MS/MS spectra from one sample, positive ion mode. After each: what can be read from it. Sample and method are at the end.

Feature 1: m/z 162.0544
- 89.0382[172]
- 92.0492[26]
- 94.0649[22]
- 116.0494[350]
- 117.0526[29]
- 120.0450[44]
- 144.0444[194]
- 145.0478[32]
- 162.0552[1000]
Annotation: C9H8NO2+; most likely C9H7NO2 as [M+H]+. No structure assigned. Likely class: Quinolines and derivatives. (p = 1.00). Retention 4.4 min.
Fragment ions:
  89.0382 = C7H5+
  92.0492 = C6H6N+
  116.0494 = C8H6N+
  120.0450 = C7H6NO+
  144.0444 = C9H6NO+
  162.0552 = precursor

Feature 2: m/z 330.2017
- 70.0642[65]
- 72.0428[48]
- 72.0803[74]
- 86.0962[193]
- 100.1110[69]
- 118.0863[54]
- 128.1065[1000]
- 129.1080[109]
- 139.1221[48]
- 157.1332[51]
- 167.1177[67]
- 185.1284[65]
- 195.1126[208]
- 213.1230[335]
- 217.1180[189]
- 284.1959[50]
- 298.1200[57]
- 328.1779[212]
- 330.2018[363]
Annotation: C15H28N3O5+; most likely C15H27N3O5 as [M+H]+. No structure assigned. Likely class: Carboxylic acids and derivatives. (p = 0.84). Retention 3.6 min.
Fragment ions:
  70.0642 = C4H8N+
  72.0803 = C4H10N+
  86.0962 = C5H12N+
  100.1110 = C6H14N+
  118.0863 = C5H12NO2+
  128.1065 = C7H14NO+
  139.1221 = C8H15N2+
  157.1332 = C8H17N2O+
  167.1177 = C9H15N2O+
  185.1284 = C9H17N2O2+
  195.1126 = C10H15N2O2+
  213.1230 = C10H17N2O3+
  217.1180 = C9H17N2O4+
  284.1959 = C14H26N3O3+
  330.2018 = precursor

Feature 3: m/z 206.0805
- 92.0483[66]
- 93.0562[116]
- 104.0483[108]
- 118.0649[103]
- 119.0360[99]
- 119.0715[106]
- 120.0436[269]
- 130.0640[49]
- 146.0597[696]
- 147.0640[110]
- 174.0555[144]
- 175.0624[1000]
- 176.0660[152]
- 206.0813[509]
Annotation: C11H12NO3+; most likely C11H11NO3 as [M+H]+. No structure assigned. (p = 0.98). Retention 5.6 min.
Fragment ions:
  92.0483 = C6H6N+
  93.0562 = C6H7N+•
  104.0483 = C7H6N+
  118.0649 = C8H8N+
  120.0436 = C7H6NO+
  130.0640 = C9H8N+
  146.0597 = C9H8NO+
  175.0624 = C10H9NO2+•
  206.0813 = precursor

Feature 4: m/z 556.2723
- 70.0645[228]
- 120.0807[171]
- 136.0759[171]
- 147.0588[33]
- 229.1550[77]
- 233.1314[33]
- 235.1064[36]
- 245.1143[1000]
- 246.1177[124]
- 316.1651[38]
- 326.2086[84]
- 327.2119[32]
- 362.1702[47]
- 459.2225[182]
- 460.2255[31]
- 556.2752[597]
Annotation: C26H39N5NaO7+; most likely C26H39N5O7 as [M+Na]+. No structure assigned. Another ion of the same compound would help confirm this. (p = 0.90). Retention 4.6 min.
Fragment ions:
  70.0645 = C4H8N+
  120.0807 = C8H10N+
  136.0759 = C8H10NO+
  245.1143 = C13H18NaO3+
  326.2086 = C19H29NNaO2+
  459.2225 = C23H31N4O6+
  556.2752 = precursor

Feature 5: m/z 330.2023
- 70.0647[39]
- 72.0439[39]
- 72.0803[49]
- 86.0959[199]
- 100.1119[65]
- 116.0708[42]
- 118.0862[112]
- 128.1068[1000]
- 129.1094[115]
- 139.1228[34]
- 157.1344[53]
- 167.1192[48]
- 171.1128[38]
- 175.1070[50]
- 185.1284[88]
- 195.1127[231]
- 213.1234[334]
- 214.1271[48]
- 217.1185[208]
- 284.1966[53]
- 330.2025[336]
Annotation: C15H28N3O5+; most likely C15H27N3O5 as [M+H]+. No structure assigned. Likely class: Carboxylic acids and derivatives. (p = 0.85). Retention 4.2 min.
Fragment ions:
  72.0803 = C4H10N+
  86.0959 = C5H12N+
  100.1119 = C6H14N+
  116.0708 = C5H10NO2+
  118.0862 = C5H12NO2+
  128.1068 = C7H14NO+
  175.1070 = C7H15N2O3+
  185.1284 = C9H17N2O2+
  195.1127 = C10H15N2O2+
  213.1234 = C10H17N2O3+
  217.1185 = C9H17N2O4+
  284.1966 = C14H26N3O3+
  330.2025 = precursor

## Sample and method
Source: Burkholderia thailandensis
Acquired on: impact II
Run details: material: bacterial culture extract; extract: ethyl acetate (100%)
Repository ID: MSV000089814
